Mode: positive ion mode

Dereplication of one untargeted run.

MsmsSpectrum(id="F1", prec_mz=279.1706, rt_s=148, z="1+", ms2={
    69.0702: (4, "C5H9+"),
    70.0654: (7, "C4H8N+"),
    86.0965: (100, "C5H12N+"),
    87.0999: 5,
    108.0444: (4, "C6H6NO+"),
    116.0708: (10, "C5H10NO2+"),
    120.0811: (8, "C8H10N+"),
    123.0443: (4, "C7H7O2+"),
    124.0872: 10,
    156.0116: 8,
    166.0862: (7, "C9H12NO2+"),
    204.0441: 17,
    262.1073: 5,
    279.1703: (9, "C15H23N2O3+ (precursor)")
})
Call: Likely formula C15H22N2O3 ([M+H]+, ion C15H23N2O3+). Class: Carboxylic acids and derivatives.
Structure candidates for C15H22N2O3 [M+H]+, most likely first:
16% H-Ile-Phe, CCC(C)C(N)C(=O)NC(Cc1ccccc1)C(=O)O
12% H-Leu-Phe-OH, CC(C)CC(N)C(=O)NC(Cc1ccccc1)C(=O)O
72% not listed

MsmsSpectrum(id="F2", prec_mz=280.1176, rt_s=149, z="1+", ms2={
    69.0702: (6, "C5H9+"),
    70.0654: (16, "C4H8N+"),
    86.0965: (100, "C5H12N+"),
    87.0999: 7,
    116.0708: (24, "C5H10NO2+"),
    123.0443: (9, "C7H7O2+"),
    124.0872: 6,
    138.0917: (30, "C8H12NO+"),
    166.0865: (13, "C9H12NO2+"),
    204.0441: 6,
    234.1128: (6, "C13H16NO3+"),
    236.1281: (6, "C13H18NO3+"),
    262.1083: (6, "C14H16NO4+"),
    280.1160: (14, "C14H18NO5+ (precursor)")
})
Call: Likely formula C14H17NO5 ([M+H]+, ion C14H18NO5+). Class: Carboxylic acids and derivatives.

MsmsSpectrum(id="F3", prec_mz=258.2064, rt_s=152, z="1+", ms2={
    70.0655: (4, "C4H8N+"),
    84.9598: 2,
    86.0965: (3, "C5H12N+"),
    95.0855: (2, "C7H11+"),
    100.0757: (3, "C5H10NO+"),
    130.0500: (3, "C5H8NO3+"),
    131.0493: 2,
    194.1183: 3,
    212.1284: 2,
    222.1853: (9, "C14H24NO+"),
    240.1228: 2,
    240.1958: (48, "C14H26NO2+"),
    241.1991: 7,
    258.2064: (100, "C14H28NO3+ (precursor)")
})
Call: Likely formula C14H27NO3 ([M+H]+, ion C14H28NO3+).

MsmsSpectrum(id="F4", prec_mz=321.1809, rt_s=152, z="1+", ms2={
    116.0708: (7, "C5H10NO2+"),
    122.0602: (38, "C7H8NO+"),
    124.0760: (11, "C7H10NO+"),
    136.0760: (92, "C8H10NO+"),
    150.0551: (54, "C8H8NO2+"),
    164.0706: (24, "C9H10NO2+"),
    166.0864: (13, "C9H12NO2+"),
    168.0659: (10, "C8H10NO3+"),
    180.1021: (16, "C10H14NO2+"),
    182.0815: (16, "C9H12NO3+"),
    243.1493: (22, "C15H19N2O+"),
    303.1704: (68, "C17H23N2O3+"),
    304.1736: 13,
    321.1807: (100, "C17H25N2O4+ (precursor)")
})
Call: Tentative composition C17H25N2O4+.

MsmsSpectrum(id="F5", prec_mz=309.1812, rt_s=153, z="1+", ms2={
    74.0239: (14, "C2H4NO2+"),
    81.0335: (7, "C5H5O+"),
    83.0493: (6, "C5H7O+"),
    86.0965: (27, "C5H12N+"),
    96.0444: (71, "C5H6NO+"),
    112.0758: (8, "C6H10NO+"),
    123.0444: (12, "C7H7O2+"),
    130.0865: (12, "C6H12NO2+"),
    132.1021: (9, "C6H14NO2+"),
    139.0393: (6, "C7H7O3+"),
    181.0497: (7, "C9H9O4+"),
    191.0705: (7, "C11H11O3+"),
    292.1535: 6,
    309.1808: (100, "C16H25N2O4+ (precursor)")
})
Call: Tentative composition C16H25N2O4+. Class: Carboxylic acids and derivatives.

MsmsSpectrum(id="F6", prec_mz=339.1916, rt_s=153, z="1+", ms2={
    70.0653: (12, "C4H8N+"),
    101.0598: (18, "C5H9O2+"),
    108.0807: (13, "C7H10N+"),
    126.0915: (16, "C7H12NO+"),
    137.0600: (16, "C8H9O2+"),
    144.1021: (30, "C7H14NO2+"),
    168.1018: (14, "C9H14NO2+"),
    175.1232: (14, "C11H15N2+"),
    180.0657: (50, "C9H10NO3+"),
    198.0766: (43, "C9H12NO4+"),
    221.1283: (37, "C12H17N2O2+"),
    279.1853: 20,
    287.1390: (22, "C16H19N2O3+"),
    339.1910: (100, "C17H27N2O5+ (precursor)")
})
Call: Tentative composition C17H27N2O5+.

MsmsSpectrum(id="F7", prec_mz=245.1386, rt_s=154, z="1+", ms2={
    72.0810: 3,
    119.0857: (6, "C9H11+"),
    121.1014: (100, "C9H13+"),
    122.1047: 9,
    131.0858: 3,
    135.1171: (4, "C10H15+"),
    145.1015: (4, "C11H13+"),
    149.0963: (5, "C10H13O+"),
    163.1117: (22, "C11H15O+"),
    181.1225: (16, "C11H17O2+"),
    191.1069: (26, "C12H15O2+"),
    192.1102: 4,
    209.1174: (10, "C12H17O3+"),
    227.1277: (14, "C12H19O4+")
})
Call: Likely formula C12H20O5 ([M+H]+, ion C12H21O5+).

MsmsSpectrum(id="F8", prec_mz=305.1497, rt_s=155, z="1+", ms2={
    72.0810: 2,
    114.1027: 2,
    131.1295: 3,
    137.0600: 4,
    154.0864: 2,
    160.0757: (100, "C10H10NO+"),
    161.0790: 11,
    269.1282: (5, "C16H17N2O2+"),
    287.1390: (29, "C16H19N2O3+"),
    288.1427: 5,
    305.1495: (4, "C16H21N2O4+ (precursor)")
})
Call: Likely formula C16H20N2O4 ([M+H]+, ion C16H21N2O4+). Class: Indoles and derivatives.
Structure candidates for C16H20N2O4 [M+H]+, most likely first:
20% O=C(O)CCCCC(=O)NCCc1c[nH]c2ccc(O)cc12 (in silico)
80% not listed

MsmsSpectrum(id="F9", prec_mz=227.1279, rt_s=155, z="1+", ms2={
    119.0857: (6, "C9H11+"),
    121.1014: (100, "C9H13+"),
    122.1047: 10,
    133.1015: (6, "C10H13+"),
    135.1171: (4, "C10H15+"),
    149.0962: (7, "C10H13O+"),
    163.1118: (21, "C11H15O+"),
    180.1021: 12,
    181.1054: 5,
    181.1225: (14, "C11H17O2+"),
    191.1070: (20, "C12H15O2+"),
    199.0871: 7,
    209.1175: (6, "C12H17O3+"),
    227.1278: (9, "C12H19O4+ (precursor)")
})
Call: Ion formula C12H19O4+; adduct and structure open.

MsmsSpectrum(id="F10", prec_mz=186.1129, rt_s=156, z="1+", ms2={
    55.0547: (5, "C4H7+"),
    83.0856: (12, "C6H11+"),
    109.0649: 3,
    110.0965: 3,
    126.0916: (100, "C7H12NO+"),
    127.0949: 9,
    138.0916: (8, "C8H12NO+"),
    140.1073: 3,
    156.1019: 3,
    168.1019: 2,
    170.1176: 5,
    186.1128: (36, "C9H16NO3+ (precursor)")
})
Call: Ion formula C9H16NO3+; adduct and structure open.

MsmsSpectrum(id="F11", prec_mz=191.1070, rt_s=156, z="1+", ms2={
    79.0544: (13, "C6H7+"),
    93.0700: (14, "C7H9+"),
    105.0698: (11, "C8H9+"),
    107.0855: (16, "C8H11+"),
    119.0855: (18, "C9H11+"),
    128.0195: 26,
    131.0858: (39, "C10H11+"),
    133.1015: (58, "C10H13+"),
    135.1171: (32, "C10H15+"),
    145.1015: (40, "C11H13+"),
    146.0603: 60,
    149.0963: (27, "C10H13O+"),
    163.1117: (100, "C11H15O+"),
    191.1069: (36, "C12H15O2+ (precursor)")
})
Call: Ion formula C12H15O2+; adduct and structure open.

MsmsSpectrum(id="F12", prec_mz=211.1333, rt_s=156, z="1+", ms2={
    69.0702: (11, "C5H9+"),
    91.0542: (9, "C7H7+"),
    93.0699: (11, "C7H9+"),
    105.0700: (10, "C8H9+"),
    109.0649: (10, "C7H9O+"),
    133.1015: (100, "C10H13+"),
    134.1048: 11,
    135.1171: 21,
    147.1170: (23, "C11H15+"),
    151.1119: (77, "C10H15O+"),
    155.0704: (24, "C8H11O3+"),
    175.1120: (13, "C12H15O+"),
    193.1228: (31, "C12H17O2+"),
    211.1330: (24, "C12H19O3+ (precursor)")
})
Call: [M+H]+ of Jasmonic acid (C12H18O3); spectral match. CCC=CCC1C(=O)CCC1CC(=O)O. Belongs to Fatty Acyls.

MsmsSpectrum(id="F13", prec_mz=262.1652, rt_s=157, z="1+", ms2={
    56.0500: 4,
    86.0965: 5,
    104.0528: 8,
    119.0858: (6, "C9H11+"),
    121.1014: (100, "C9H13+"),
    122.1049: 9,
    160.1330: (8, "C8H18NO2+"),
    163.1118: (18, "C11H15O+"),
    181.1225: (30, "C11H17O2+"),
    191.1070: (35, "C12H15O2+"),
    192.1104: 7,
    209.1174: (20, "C12H17O3+"),
    227.1277: (70, "C12H19O4+"),
    228.1312: 10
})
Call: Likely formula C12H20O5 ([M+NH4]+, ion C12H24NO5+).

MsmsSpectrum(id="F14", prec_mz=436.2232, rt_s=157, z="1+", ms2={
    72.0810: (14, "C4H10N+"),
    145.0286: (11, "C9H5O2+"),
    155.1179: (14, "C8H15N2O+"),
    172.1445: (11, "C8H18N3O+"),
    203.0944: (12, "C12H13NO2+•"),
    265.0860: (27, "C17H13O3+"),
    290.0808: (10, "C18H12NO3+"),
    291.0654: (17, "C18H11O4+"),
    347.1392: (9, "C21H19N2O3+"),
    348.1231: (40, "C21H18NO4+"),
    349.1265: 12,
    419.1960: (26, "C25H27N2O4+"),
    420.1994: 9,
    436.2230: (100, "C25H30N3O4+ (precursor)")
})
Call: Likely formula C25H29N3O4 ([M+H]+, ion C25H30N3O4+).
Structure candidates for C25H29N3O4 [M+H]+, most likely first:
19% Cadabicine, O=C1C=Cc2ccc(O)c(c2)Oc2ccc(cc2)C=CC(=O)NCCCNCCCCN1
6% O=C1C=Cc2ccc(cc2)Oc2cc(ccc2O)C=CC(=O)NCCCNCCCCN1 (in silico)
75% not listed

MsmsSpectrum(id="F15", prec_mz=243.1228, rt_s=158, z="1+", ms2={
    119.0857: (74, "C9H11+"),
    120.0890: 7,
    125.0599: (6, "C7H9O2+"),
    133.1014: (18, "C10H13+"),
    137.0964: (21, "C9H13O+"),
    147.0807: (7, "C10H11O+"),
    161.0961: (37, "C11H13O+"),
    165.0911: (58, "C10H13O2+"),
    166.0945: 7,
    179.1069: (100, "C11H15O2+"),
    180.1102: 13,
    189.0913: (17, "C12H13O2+"),
    207.1018: (20, "C12H15O3+"),
    225.1122: (12, "C12H17O4+")
})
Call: Ion formula C12H19O5+; adduct and structure open.

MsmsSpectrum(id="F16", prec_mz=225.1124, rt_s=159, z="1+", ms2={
    91.0542: (11, "C7H7+"),
    117.0700: (8, "C9H9+"),
    119.0857: (100, "C9H11+"),
    120.0891: 9,
    133.1015: (25, "C10H13+"),
    137.0964: (26, "C9H13O+"),
    147.0807: (7, "C10H11O+"),
    161.0961: (33, "C11H13O+"),
    164.1071: 13,
    165.0911: (33, "C10H13O2+"),
    179.1069: (42, "C11H15O2+"),
    180.1021: 12,
    182.1179: 8,
    189.0913: (8, "C12H13O2+")
})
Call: Ion formula C12H17O4+; adduct and structure open.

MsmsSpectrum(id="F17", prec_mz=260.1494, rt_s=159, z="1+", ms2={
    119.0857: (35, "C9H11+"),
    133.1015: (7, "C10H13+"),
    137.0965: (8, "C9H13O+"),
    161.0961: (23, "C11H13O+"),
    165.0911: (50, "C10H13O2+"),
    166.0945: 6,
    179.1069: (100, "C11H15O2+"),
    180.1102: 12,
    189.0913: (16, "C12H13O2+"),
    207.1019: (31, "C12H15O3+"),
    208.1052: 5,
    225.1122: (52, "C12H17O4+"),
    226.1155: 8,
    243.1227: (23, "C12H19O5+")
})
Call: Ion formula C12H22NO5+; adduct and structure open.

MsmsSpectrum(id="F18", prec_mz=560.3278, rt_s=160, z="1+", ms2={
    69.0338: (11, "C4H5O+"),
    73.0287: (6, "C3H5O2+"),
    83.0492: (8, "C5H7O+"),
    87.0441: (42, "C4H7O2+"),
    89.0597: (100, "C4H9O2+"),
    99.0441: (41, "C5H7O2+"),
    111.0442: (22, "C6H7O2+"),
    125.0600: (8, "C7H9O2+"),
    129.0548: (7, "C6H9O3+"),
    131.0706: (7, "C6H11O3+"),
    133.0862: (52, "C6H13O3+"),
    155.0703: (24, "C8H11O3+"),
    173.0811: (7, "C8H13O4+"),
    177.1121: (8, "C8H17O4+")
})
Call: Likely formula C24H46O13 ([M+NH4]+, ion C24H50NO13+).

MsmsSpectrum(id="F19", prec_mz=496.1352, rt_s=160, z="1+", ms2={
    70.0654: (16, "C4H8N+"),
    78.0341: (6, "C5H4N+"),
    81.0336: (8, "C5H5O+"),
    86.0965: (5, "C5H12N+"),
    91.8885: 5,
    106.0288: (48, "C6H4NO+"),
    116.0708: (11, "C5H10NO2+"),
    120.0809: (5, "C8H10N+"),
    124.0396: (100, "C6H6NO2+"),
    125.0429: 5,
    194.1181: 6,
    250.0710: (7, "C12H12NO5+"),
    373.1031: (14, "C18H17N2O7+"),
    408.1446: (4, "C23H22NO6+")
})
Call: Likely formula C24H21N3O9 ([M+H]+, ion C24H22N3O9+).
Structure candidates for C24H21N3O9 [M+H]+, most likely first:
17% O=C(OC1C(O)C(O)C(O)C(OC(=O)c2cccnc2)C1OC(=O)c1cccnc1)c1cccnc1
17% O=C(OC1C(O)C(O)C(OC(=O)c2cccnc2)C(OC(=O)c2cccnc2)C1O)c1cccnc1
16% O=C(OCC1OC(OC(=O)c2cccnc2)C(O)C(OC(=O)c2cccnc2)C1O)c1cccnc1
50% not listed

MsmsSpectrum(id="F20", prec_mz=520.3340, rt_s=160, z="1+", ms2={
    87.0441: (9, "C4H7O2+"),
    89.0597: (100, "C4H9O2+"),
    90.0631: 3,
    131.0705: (2, "C6H11O3+"),
    133.0862: (51, "C6H13O3+"),
    134.0896: 4,
    177.1124: (11, "C8H17O4+")
})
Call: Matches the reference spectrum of undecaethylene glycol. Formula C22H46O12, ion [M+NH4]+, structure O(CCOCCOCCO)CCOCCOCCOCCOCCOCCOCCOCCO. (Organic oxygen compounds / Organooxygen compounds)

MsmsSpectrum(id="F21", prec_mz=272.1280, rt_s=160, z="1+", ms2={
    55.0547: (17, "C4H7+"),
    59.0496: 3,
    83.0493: (4, "C5H7O+"),
    100.0757: (5, "C5H10NO+"),
    101.0598: (20, "C5H9O2+"),
    111.0441: 2,
    126.0915: 3,
    172.0758: (73, "C11H10NO+"),
    173.0792: 8,
    182.0817: 3,
    191.0705: (5, "C11H11O3+"),
    209.0811: 10,
    219.0652: 3,
    272.1281: (100, "C16H18NO3+ (precursor)")
})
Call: Ion formula C16H18NO3+; adduct and structure open.

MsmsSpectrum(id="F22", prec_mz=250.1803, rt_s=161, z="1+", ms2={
    55.0547: (10, "C4H7+"),
    57.0340: 2,
    59.0496: (20, "C3H7O+"),
    83.0493: (4, "C5H7O+"),
    101.0598: (20, "C5H9O2+"),
    150.1279: (57, "C10H16N+"),
    151.1311: 6,
    190.0864: 2,
    204.1023: 3,
    232.0965: 3,
    233.0813: 3,
    234.0761: 2,
    234.1127: 4,
    250.1802: (100, "C15H24NO2+ (precursor)")
})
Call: Ion formula C15H24NO2+; adduct and structure open.

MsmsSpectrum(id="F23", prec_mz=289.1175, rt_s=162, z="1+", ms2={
    86.0965: (3, "C5H12N+"),
    98.0601: (5, "C5H8NO+"),
    123.0443: (3, "C7H7O2+"),
    154.0864: (5, "C8H12NO2+"),
    190.0865: (5, "C11H12NO2+"),
    192.1022: (3, "C11H14NO2+"),
    225.1238: 4,
    229.0971: (28, "C13H13N2O2+"),
    230.1054: (11, "C13H14N2O2+•"),
    243.1128: (5, "C14H15N2O2+"),
    271.1078: (35, "C15H15N2O3+"),
    272.0921: (4, "C15H14NO4+"),
    272.1114: 7,
    289.1174: (100, "C15H17N2O4+ (precursor)")
})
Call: Ion formula C15H17N2O4+; adduct and structure open.

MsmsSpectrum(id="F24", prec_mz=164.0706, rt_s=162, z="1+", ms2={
    55.0547: 3,
    57.0703: 9,
    89.0598: 9,
    91.0543: (14, "C7H7+"),
    95.0491: 3,
    100.0245: 3,
    108.0809: 3,
    119.0857: 40,
    120.0810: (22, "C8H10N+"),
    136.0760: (100, "C8H10NO+"),
    137.0794: 13,
    137.0964: 12,
    141.9791: 3,
    164.0706: (32, "C9H10NO2+ (precursor)")
})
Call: Ion formula C9H10NO2+; adduct and structure open.
Structure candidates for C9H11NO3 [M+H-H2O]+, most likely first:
15% Tyrosine, NC(Cc1ccc(O)cc1)C(=O)O
85% not listed

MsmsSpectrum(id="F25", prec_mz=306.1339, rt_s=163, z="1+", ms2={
    55.0548: (23, "C4H7+"),
    72.0448: (30, "C3H6NO+"),
    81.0336: (55, "C5H5O+"),
    125.0238: (27, "C6H5O3+"),
    126.0917: (31, "C7H12NO+"),
    137.0603: (26, "C8H9O2+"),
    164.0706: (71, "C9H10NO2+"),
    180.1025: (27, "C10H14NO2+"),
    208.1340: (24, "C12H18NO2+"),
    229.0859: (100, "C14H13O3+"),
    260.1281: (25, "C15H18NO3+"),
    288.1227: (100, "C16H18NO4+"),
    289.0710: 29,
    306.1322: (51, "C16H20NO5+ (precursor)")
})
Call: Likely formula C16H19NO5 ([M+H]+, ion C16H20NO5+).

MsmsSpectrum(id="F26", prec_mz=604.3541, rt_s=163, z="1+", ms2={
    69.0338: (12, "C4H5O+"),
    83.0493: (9, "C5H7O+"),
    87.0441: (34, "C4H7O2+"),
    89.0597: (100, "C4H9O2+"),
    99.0441: (28, "C5H7O2+"),
    111.0442: (17, "C6H7O2+"),
    125.0598: (9, "C7H9O2+"),
    129.0547: (5, "C6H9O3+"),
    131.0706: (6, "C6H11O3+"),
    133.0862: (58, "C6H13O3+"),
    137.0600: (5, "C8H9O2+"),
    155.0704: (21, "C8H11O3+"),
    173.0813: (6, "C8H13O4+"),
    177.1123: (10, "C8H17O4+")
})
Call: Likely formula C26H50O14 ([M+NH4]+, ion C26H54NO14+).

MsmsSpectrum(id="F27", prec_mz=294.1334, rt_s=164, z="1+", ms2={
    80.0495: (7, "C5H6N+"),
    81.0336: (8, "C5H5O+"),
    86.0601: (52, "C4H8NO+"),
    101.0598: (5, "C5H9O2+"),
    104.0706: (8, "C4H10NO2+"),
    123.0442: (100, "C7H7O2+"),
    124.0476: 7,
    139.0393: (8, "C7H7O3+"),
    145.0650: (6, "C10H9O+"),
    149.0598: (15, "C9H9O2+"),
    163.0753: (5, "C10H11O2+"),
    191.0704: (35, "C11H11O3+"),
    277.1065: (6, "C15H17O5+"),
    294.1334: (15, "C15H20NO5+ (precursor)")
})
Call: Likely formula C15H19NO5 ([M+H]+, ion C15H20NO5+).

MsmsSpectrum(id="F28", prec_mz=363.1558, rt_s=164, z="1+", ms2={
    81.0336: (20, "C5H5O+"),
    139.0393: (9, "C7H7O3+"),
    152.0706: (55, "C8H10NO2+"),
    163.0391: (16, "C9H7O3+"),
    166.0862: (56, "C9H12NO2+"),
    194.0816: (100, "C10H12NO3+"),
    195.0849: 13,
    267.1318: 11,
    303.1339: (10, "C16H19N2O4+"),
    309.0756: 11,
    311.0911: 10,
    317.1493: (11, "C17H21N2O4+"),
    345.1445: (15, "C18H21N2O5+"),
    363.1534: (21, "C18H23N2O6+ (precursor)")
})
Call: Likely formula C18H22N2O6 ([M+H]+, ion C18H23N2O6+).

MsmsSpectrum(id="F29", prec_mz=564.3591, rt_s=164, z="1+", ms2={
    87.0441: (10, "C4H7O2+"),
    89.0597: (100, "C4H9O2+"),
    90.0630: 4,
    131.0706: (3, "C6H11O3+"),
    133.0862: (55, "C6H13O3+"),
    134.0895: 3,
    177.1123: (11, "C8H17O4+")
})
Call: dodecaethylene glycol, C24H50O13, [M+NH4]+, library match (level 2). SMILES C(CO)OCCOCCOCCOCCOCCOCCOCCOCCOCCOCCOCCO. Class: Organic oxygen compounds / Organooxygen compounds.

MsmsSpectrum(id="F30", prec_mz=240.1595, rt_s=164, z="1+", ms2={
    55.0547: (8, "C4H7+"),
    70.0654: (37, "C4H8N+"),
    81.0699: (4, "C6H9+"),
    83.0856: (4, "C6H11+"),
    84.0445: (5, "C4H6NO+"),
    97.1012: (20, "C7H13+"),
    116.0707: (100, "C5H10NO2+"),
    125.0963: (12, "C8H13O+"),
    177.0911: (4, "C11H13O2+"),
    194.1181: (22, "C11H16NO2+"),
    195.1221: 4,
    212.1286: (6, "C11H18NO3+"),
    222.1125: 7,
    240.1594: (59, "C13H22NO3+ (precursor)")
})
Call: Ion formula C13H22NO3+; adduct and structure open. Class: Carboxylic acids and derivatives.
